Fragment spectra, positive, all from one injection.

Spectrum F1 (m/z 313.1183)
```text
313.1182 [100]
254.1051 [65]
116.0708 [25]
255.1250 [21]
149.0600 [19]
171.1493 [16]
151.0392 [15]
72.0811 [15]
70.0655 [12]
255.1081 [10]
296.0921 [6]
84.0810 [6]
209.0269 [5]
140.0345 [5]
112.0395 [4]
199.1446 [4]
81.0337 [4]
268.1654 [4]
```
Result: Formula only (level 4): C17H16N2O4, [M+H]+. RT = 1.3 min.
Fragment ions: 70.0655 C4H8N+; 72.0811 C4H10N+; 81.0337 C5H5O+; 84.0810 C5H10N+; 112.0395 C5H6NO2+; 116.0708 C5H10NO2+; 140.0345 C6H6NO3+; 149.0600 C9H9O2+; 151.0392 C8H7O3+; 254.1051 C15H14N2O2+•; 255.1250 C16H17NO2+•; 296.0921 C17H14NO4+ (loss of NH3); 313.1182 C17H17N2O4+ (precursor)

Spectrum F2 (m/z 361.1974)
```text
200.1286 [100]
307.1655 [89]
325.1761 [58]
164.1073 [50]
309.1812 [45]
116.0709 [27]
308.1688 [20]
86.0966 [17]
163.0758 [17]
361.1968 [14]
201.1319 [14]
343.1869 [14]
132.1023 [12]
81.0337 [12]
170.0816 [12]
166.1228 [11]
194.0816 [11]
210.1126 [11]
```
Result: C16H29N2O7+; most likely C16H28N2O7 as [M+H]+. No structure assigned. Likely class: Carboxylic acids and derivatives. Estimated probability 0.85. RT = 1.3 min.
Fragment ions: 81.0337 C5H5O+; 86.0966 C5H12N+; 116.0709 C5H10NO2+; 132.1023 C6H14NO2+; 163.0758 C10H11O2+; 164.1073 C10H14NO+; 166.1228 C10H16NO+; 170.0816 C8H12NO3+; 194.0816 C10H12NO3+; 200.1286 C10H18NO3+; 210.1126 C11H16NO3+; 307.1655 C16H23N2O4+ (loss of 3 H2O); 325.1761 C16H25N2O5+ (loss of 2 H2O); 343.1869 C16H27N2O6+ (loss of H2O); 361.1968 C16H29N2O7+ (precursor)

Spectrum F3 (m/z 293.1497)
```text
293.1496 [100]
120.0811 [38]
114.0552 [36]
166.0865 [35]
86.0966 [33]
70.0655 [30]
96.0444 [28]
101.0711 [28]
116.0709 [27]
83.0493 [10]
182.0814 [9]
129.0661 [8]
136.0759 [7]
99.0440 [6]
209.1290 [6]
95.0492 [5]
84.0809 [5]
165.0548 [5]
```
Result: C15H21N2O4+; most likely C15H20N2O4 as [M+H]+. No structure assigned. Likely class: Carboxylic acids and derivatives. Estimated probability 0.81. RT = 1.5 min.
Fragment ions: 70.0655 C4H8N+; 83.0493 C5H7O+; 84.0809 C5H10N+; 86.0966 C5H12N+; 95.0492 C6H7O+; 96.0444 C5H6NO+; 99.0440 C5H7O2+; 101.0711 C4H9N2O+; 114.0552 C5H8NO2+; 116.0709 C5H10NO2+; 120.0811 C8H10N+; 129.0661 C5H9N2O2+; 136.0759 C8H10NO+; 165.0548 C9H9O3+; 166.0865 C9H12NO2+; 182.0814 C9H12NO3+; 209.1290 C11H17N2O2+ (loss of C4H4O2); 293.1496 C15H21N2O4+ (precursor)

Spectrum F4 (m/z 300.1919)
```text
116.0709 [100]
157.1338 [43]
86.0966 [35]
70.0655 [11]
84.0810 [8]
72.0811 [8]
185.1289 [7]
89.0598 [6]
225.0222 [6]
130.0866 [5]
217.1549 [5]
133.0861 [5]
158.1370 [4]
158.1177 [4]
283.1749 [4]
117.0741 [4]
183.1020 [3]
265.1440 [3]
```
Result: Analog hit: Leucylproline | CC(C)CC(N)C(=O)N1CCCC1C(=O)O | [M+H]+ | delta +71.0371 | +C3H5NO. That gives C14H25N3O4 ([M+H]+). The formula is firmer than the structure. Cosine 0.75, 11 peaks. RT = 1.5 min.
Fragment ions: 70.0655 C4H8N+; 72.0811 C4H10N+; 84.0810 C5H10N+; 86.0966 C5H12N+; 116.0709 C5H10NO2+; 130.0866 C6H12NO2+; 157.1338 C8H17N2O+

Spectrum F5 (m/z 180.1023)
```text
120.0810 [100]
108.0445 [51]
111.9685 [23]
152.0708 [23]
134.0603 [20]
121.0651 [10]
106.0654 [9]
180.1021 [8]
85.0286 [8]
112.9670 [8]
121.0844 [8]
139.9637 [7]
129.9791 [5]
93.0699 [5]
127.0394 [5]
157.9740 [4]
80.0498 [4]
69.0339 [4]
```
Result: C10H13NO2, seen as [M+H]+; assigned to Methyl l-phenylalaninate, COC(=O)C(N)Cc1ccccc1. Likely class: Carboxylic acids and derivatives. Estimated probability 0.91. RT = 1.6 min.
Candidates for C10H13NO2 [M+H]+, with the chance of each: Methyl l-phenylalaninate, COC(=O)C(N)Cc1ccccc1 91%; other 9%
Fragment ions: 85.0286 C4H5O2+ (loss of C6H9N); 93.0699 C7H9+ (piece *Cc1ccccc1); 106.0654 C7H8N+ (loss of C3H6O2); 108.0445 C6H6NO+ (loss of C4H8O); 120.0810 C8H10N+ phenylalanine immonium; 121.0651 C8H9O+ (loss of C2H5NO); 134.0603 C8H8NO+ (loss of C2H6O); 152.0708 C8H10NO2+ (loss of C2H4); 180.1021 C10H14NO2+ (precursor)

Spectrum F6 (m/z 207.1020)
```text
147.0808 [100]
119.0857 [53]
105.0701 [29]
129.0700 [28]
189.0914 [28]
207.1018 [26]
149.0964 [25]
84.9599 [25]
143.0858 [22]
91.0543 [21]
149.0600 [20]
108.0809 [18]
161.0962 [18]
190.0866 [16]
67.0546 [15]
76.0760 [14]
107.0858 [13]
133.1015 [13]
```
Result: Ion formula C12H15O3+; adduct and structure open. Estimated probability 0.99. RT = 1.6 min.
Fragment ions: 67.0546 C5H7+; 91.0543 C7H7+; 105.0701 C8H9+; 107.0858 C8H11+; 119.0857 C9H11+ (loss of C3H4O3); 129.0700 C10H9+ (loss of C2H6O3); 133.1015 C10H13+ (loss of C2H2O3); 143.0858 C11H11+ (loss of CH2O2 + H2O); 147.0808 C10H11O+ (loss of C2H4O2); 149.0600 C9H9O2+ (loss of C3H6O); 149.0964 C10H13O+ (loss of C2H2O2); 161.0962 C11H13O+ (loss of CH2O2); 189.0914 C12H13O2+ (loss of H2O); 207.1018 C12H15O3+ (precursor)

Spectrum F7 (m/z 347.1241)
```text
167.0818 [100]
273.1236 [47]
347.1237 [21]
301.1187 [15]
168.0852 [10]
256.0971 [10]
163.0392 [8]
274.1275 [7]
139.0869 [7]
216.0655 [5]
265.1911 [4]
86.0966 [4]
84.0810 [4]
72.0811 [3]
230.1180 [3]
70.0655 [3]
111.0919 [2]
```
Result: C17H19N2O6+; most likely C17H18N2O6 as [M+H]+. No structure assigned. Estimated probability 0.96. RT = 1.2 min.
Fragment ions: 139.0869 C7H11N2O+; 163.0392 C9H7O3+; 167.0818 C8H11N2O2+; 216.0655 C12H10NO3+; 256.0971 C15H14NO3+ (loss of C2H5NO3); 273.1236 C15H17N2O3+ (loss of C2H2O3); 301.1187 C16H17N2O4+ (loss of CH2O2); 347.1237 C17H19N2O6+ (precursor)

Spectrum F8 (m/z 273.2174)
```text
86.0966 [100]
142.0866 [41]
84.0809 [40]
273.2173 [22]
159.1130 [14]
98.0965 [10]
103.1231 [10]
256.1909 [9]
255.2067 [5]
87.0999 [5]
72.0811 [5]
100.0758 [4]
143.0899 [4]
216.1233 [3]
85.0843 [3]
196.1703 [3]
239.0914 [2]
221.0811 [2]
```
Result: C14H29N2O3+; most likely C14H28N2O3 as [M+H]+. No structure assigned. Estimated probability 0.88. RT = 1.3 min.
Fragment ions: 72.0811 C4H10N+; 84.0809 C5H10N+; 86.0966 C5H12N+; 98.0965 C6H12N+; 100.0758 C5H10NO+; 103.1231 C5H15N2+; 142.0866 C7H12NO2+; 159.1130 C7H15N2O2+; 255.2067 C14H27N2O2+ (loss of H2O); 256.1909 C14H26NO3+ (loss of NH3); 273.2173 C14H29N2O3+ (precursor)

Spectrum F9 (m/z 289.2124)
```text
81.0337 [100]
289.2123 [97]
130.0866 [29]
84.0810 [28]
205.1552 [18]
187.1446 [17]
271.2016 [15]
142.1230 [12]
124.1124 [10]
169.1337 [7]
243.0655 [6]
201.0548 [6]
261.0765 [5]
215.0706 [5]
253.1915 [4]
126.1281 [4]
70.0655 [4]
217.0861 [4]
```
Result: C14H29N2O4+; most likely C14H28N2O4 as [M+H]+. No structure assigned. Estimated probability 0.82. RT = 1.2 min.
Fragment ions: 70.0655 C4H8N+; 81.0337 C5H5O+; 84.0810 C5H10N+; 124.1124 C8H14N+; 126.1281 C8H16N+; 130.0866 C6H12NO2+; 142.1230 C8H16NO+; 169.1337 C9H17N2O+; 187.1446 C9H19N2O2+; 205.1552 C9H21N2O3+ (loss of C5H8O); 253.1915 C14H25N2O2+ (loss of 2 H2O); 271.2016 C14H27N2O3+ (loss of H2O); 289.2123 C14H29N2O4+ (precursor)

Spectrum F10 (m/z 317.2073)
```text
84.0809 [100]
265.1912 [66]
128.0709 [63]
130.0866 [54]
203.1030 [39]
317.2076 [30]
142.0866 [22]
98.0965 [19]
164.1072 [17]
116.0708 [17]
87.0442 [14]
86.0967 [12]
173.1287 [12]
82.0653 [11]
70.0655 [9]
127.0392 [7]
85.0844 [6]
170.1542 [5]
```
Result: C15H29N2O5+; most likely C15H28N2O5 as [M+H]+. No structure assigned. Estimated probability 0.85. RT = 1.4 min.
Fragment ions: 70.0655 C4H8N+; 82.0653 C5H8N+; 84.0809 C5H10N+; 86.0967 C5H12N+; 87.0442 C4H7O2+; 98.0965 C6H12N+; 116.0708 C5H10NO2+; 127.0392 C6H7O3+; 128.0709 C6H10NO2+; 130.0866 C6H12NO2+; 142.0866 C7H12NO2+; 164.1072 C10H14NO+; 170.1542 C10H20NO+; 173.1287 C8H17N2O2+; 203.1030 C8H15N2O4+; 317.2076 C15H29N2O5+ (precursor)

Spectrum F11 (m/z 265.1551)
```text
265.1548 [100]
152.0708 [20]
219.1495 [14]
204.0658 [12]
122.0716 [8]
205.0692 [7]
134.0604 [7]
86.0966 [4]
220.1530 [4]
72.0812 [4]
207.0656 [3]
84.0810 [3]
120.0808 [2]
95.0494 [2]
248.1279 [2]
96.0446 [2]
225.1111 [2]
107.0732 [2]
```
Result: Ion formula C14H21N2O3+; adduct and structure open. Estimated probability 0.97. RT = 1.6 min.
Fragment ions: 72.0812 C4H10N+; 84.0810 C5H10N+; 86.0966 C5H12N+; 95.0494 C6H7O+; 96.0446 C5H6NO+; 107.0732 C7H9N+•; 120.0808 C8H10N+; 134.0604 C8H8NO+; 152.0708 C8H10NO2+; 219.1495 C13H19N2O+ (loss of CH2O2); 248.1279 C14H18NO3+ (loss of NH3); 265.1548 C14H21N2O3+ (precursor)

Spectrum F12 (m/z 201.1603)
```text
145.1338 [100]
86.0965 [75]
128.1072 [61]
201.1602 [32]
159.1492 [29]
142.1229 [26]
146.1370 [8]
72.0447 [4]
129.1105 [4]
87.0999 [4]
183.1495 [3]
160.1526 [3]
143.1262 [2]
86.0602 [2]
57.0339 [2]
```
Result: C10H20N2O2, [M+H]+, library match (level 2). SMILES CCC(=O)NCCCCCNC(C)=O Regioisomers cannot be ruled out by MS2. RT = 1.4 min.
Fragment ions: 57.0339 C3H5O+; 72.0447 C3H6NO+; 86.0602 C4H8NO+; 86.0965 C5H12N+; 128.1072 C7H14NO+ (loss of C3H7NO); 142.1229 C8H16NO+ (piece *CCCCCNC(=O)CC); 145.1338 C7H17N2O+ (piece *NCCCCCNC(C)=O); 159.1492 C8H19N2O+ (loss of C2H2O); 183.1495 C10H19N2O+ (loss of H2O); 201.1602 C10H21N2O2+ (precursor)

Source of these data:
Source: Homo sapiens
Acquired on: Q Exactive
Study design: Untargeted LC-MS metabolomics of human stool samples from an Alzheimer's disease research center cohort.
Material: stool
Title: U19 Stanford ADRC Samples
Accession: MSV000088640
